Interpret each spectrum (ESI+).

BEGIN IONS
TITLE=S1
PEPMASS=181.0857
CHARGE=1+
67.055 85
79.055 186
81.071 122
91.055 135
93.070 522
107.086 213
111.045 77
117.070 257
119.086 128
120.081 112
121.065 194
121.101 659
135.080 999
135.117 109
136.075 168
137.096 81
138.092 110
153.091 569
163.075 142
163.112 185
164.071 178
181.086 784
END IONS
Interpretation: C10H13O3+ fits the precursor and fragments; [M+H]+ of C10H12O3. Structure not assigned. It comes off at 180 s.
Peak assignments: 67.055: C5H7+; 79.055: C6H7+; 81.071: C6H9+; 91.055: C7H7+; 93.070: C7H9+; 107.086: C8H11+; 111.045: C6H7O2+; 117.070: C9H9+; 119.086: C9H11+; 121.065: C8H9O+; 135.080: C9H11O+; 137.096: C9H13O+; 153.091: C9H13O2+; 163.075: C10H11O2+; 181.086: precursor

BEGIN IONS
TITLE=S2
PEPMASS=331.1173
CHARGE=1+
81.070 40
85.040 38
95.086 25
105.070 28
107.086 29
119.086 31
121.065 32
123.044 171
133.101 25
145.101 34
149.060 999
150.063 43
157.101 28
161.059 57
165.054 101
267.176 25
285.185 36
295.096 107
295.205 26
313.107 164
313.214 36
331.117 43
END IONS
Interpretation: Likely formula C18H18O6 ([M+H]+, ion C18H19O6+). Class: Furanoid lignans. It comes off at 178 s.
Possible structures for C18H18O6 [M+H]+ (probability): 3,4-bis[(3,4-dihydroxyphenyl)methyl]oxolan-2-one, O=C1OCC(Cc2ccc(O)c(O)c2)C1Cc1ccc(O)c(O)c1: 0.13; O=C1OCC(Cc2cc(O)cc(O)c2)C1Cc1cc(O)cc(O)c1 (in silico): 0.06; not listed: 0.81
Peak assignments: 123.044: C7H7O2+; 149.060: C9H9O2+; 161.059: C10H9O2+; 165.054: C9H9O3+; 295.096: C18H15O4+; 313.107: C18H17O5+; 331.117: precursor

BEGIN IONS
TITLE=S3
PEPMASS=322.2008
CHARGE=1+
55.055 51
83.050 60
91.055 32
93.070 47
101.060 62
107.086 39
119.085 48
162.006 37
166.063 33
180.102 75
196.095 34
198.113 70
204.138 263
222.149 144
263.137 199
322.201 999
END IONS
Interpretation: Composition C18H28NO4+; not identified further. It comes off at 177 s.
Peak assignments: 55.055: C4H7+; 83.050: C5H7O+; 91.055: C7H7+; 93.070: C7H9+; 101.060: C5H9O2+; 107.086: C8H11+; 119.085: C9H11+; 166.063: C9H10O3+•; 180.102: C10H14NO2+; 198.113: C10H16NO3+; 204.138: C13H18NO+; 222.149: C13H20NO2+; 322.201: precursor

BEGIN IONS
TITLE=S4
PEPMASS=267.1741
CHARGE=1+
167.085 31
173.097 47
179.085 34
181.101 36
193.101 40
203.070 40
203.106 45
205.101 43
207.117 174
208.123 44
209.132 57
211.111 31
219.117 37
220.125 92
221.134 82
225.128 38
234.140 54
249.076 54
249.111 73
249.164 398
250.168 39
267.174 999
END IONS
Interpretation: Composition C19H23O+; not identified further. It comes off at 176 s.
Peak assignments: 167.085: C13H11+; 173.097: C12H13O+; 181.101: C14H13+; 193.101: C15H13+; 205.101: C16H13+; 207.117: C16H15+; 209.132: C16H17+; 211.111: C15H15O+; 219.117: C17H15+; 220.125: C17H16+•; 221.134: C17H17+; 225.128: C16H17O+; 234.140: C18H18+•; 249.164: C19H21+; 267.174: precursor

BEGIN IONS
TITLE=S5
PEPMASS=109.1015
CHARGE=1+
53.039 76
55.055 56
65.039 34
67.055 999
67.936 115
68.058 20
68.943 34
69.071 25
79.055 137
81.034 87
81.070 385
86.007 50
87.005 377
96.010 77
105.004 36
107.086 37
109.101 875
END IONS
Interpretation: Composition C8H13+; not identified further. It comes off at 177 s.
Peak assignments: 53.039: C4H5+; 55.055: C4H7+; 67.055: C5H7+; 79.055: C6H7+; 81.070: C6H9+; 109.101: precursor

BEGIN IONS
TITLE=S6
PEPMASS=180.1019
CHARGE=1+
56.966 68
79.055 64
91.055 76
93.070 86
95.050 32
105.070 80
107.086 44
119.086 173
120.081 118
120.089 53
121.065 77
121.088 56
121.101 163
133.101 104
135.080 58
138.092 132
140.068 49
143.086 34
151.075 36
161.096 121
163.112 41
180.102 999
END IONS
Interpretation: Composition C10H14NO2+; not identified further. It comes off at 174 s.
Peak assignments: 79.055: C6H7+; 91.055: C7H7+; 93.070: C7H9+; 95.050: C6H7O+; 105.070: C8H9+; 107.086: C8H11+; 119.086: C9H11+; 120.081: C8H10N+; 121.065: C8H9O+; 121.088: C8H11N+•; 121.101: C9H13+; 135.080: C9H11O+; 138.092: C8H12NO+; 151.075: C9H11O2+; 180.102: precursor

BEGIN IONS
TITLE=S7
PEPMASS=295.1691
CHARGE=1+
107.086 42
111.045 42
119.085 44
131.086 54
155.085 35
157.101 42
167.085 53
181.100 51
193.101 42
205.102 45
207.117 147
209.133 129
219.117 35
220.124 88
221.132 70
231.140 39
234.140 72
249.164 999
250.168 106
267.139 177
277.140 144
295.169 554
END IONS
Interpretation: Composition C20H23O2+; not identified further. It comes off at 176 s.
Peak assignments: 107.086: C8H11+; 111.045: C6H7O2+; 119.085: C9H11+; 131.086: C10H11+; 157.101: C12H13+; 167.085: C13H11+; 193.101: C15H13+; 205.102: C16H13+; 207.117: C16H15+; 209.133: C16H17+; 249.164: C19H21+; 267.139: C18H19O2+; 295.169: precursor

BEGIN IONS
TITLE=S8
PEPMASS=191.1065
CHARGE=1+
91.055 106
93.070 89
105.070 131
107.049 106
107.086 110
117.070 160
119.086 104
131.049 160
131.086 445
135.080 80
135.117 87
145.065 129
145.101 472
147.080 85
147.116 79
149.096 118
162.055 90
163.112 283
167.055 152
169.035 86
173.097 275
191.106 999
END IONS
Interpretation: Composition C12H15O2+; not identified further. It comes off at 174 s.
Possible structures (probability): CCC=Cc1oc(O)c2c1CCC=C2 as [M+H]+: 0.09; O=C1CC2CCC(=O)C2CC=CCCO1 as [M+H-H2O]+: 0.05; O=C(O)CCCCCCC1=CC=CC1=O as [M+H-H2O]+ (in silico): 0.04; not listed: 0.82
Peak assignments: 91.055: C7H7+; 93.070: C7H9+; 105.070: C8H9+; 107.049: C7H7O+; 107.086: C8H11+; 117.070: C9H9+; 119.086: C9H11+; 131.049: C9H7O+; 131.086: C10H11+; 135.080: C9H11O+; 135.117: C10H15+; 145.065: C10H9O+; 145.101: C11H13+; 147.080: C10H11O+; 147.116: C11H15+; 149.096: C10H13O+; 163.112: C11H15O+; 173.097: C12H13O+; 191.106: precursor

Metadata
Species: Rattus norvegicus
MS platform: Q Exactive
Study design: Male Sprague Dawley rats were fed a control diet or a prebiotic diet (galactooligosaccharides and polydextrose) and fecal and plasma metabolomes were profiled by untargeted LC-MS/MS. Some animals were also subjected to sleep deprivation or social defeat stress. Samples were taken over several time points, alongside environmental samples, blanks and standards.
Extract: methanol-water methanol-water (1:1)
Time: time point 2
Treatment: prebiotic diet (GOS and polydextrose)
Strain: Sprague Dawley
Method: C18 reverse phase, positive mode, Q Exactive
Material: feces
Latitude and longitude as deposited: 42.06 N, 87.67 W
Study: ONR Primary - Stool and Plasma
Accession: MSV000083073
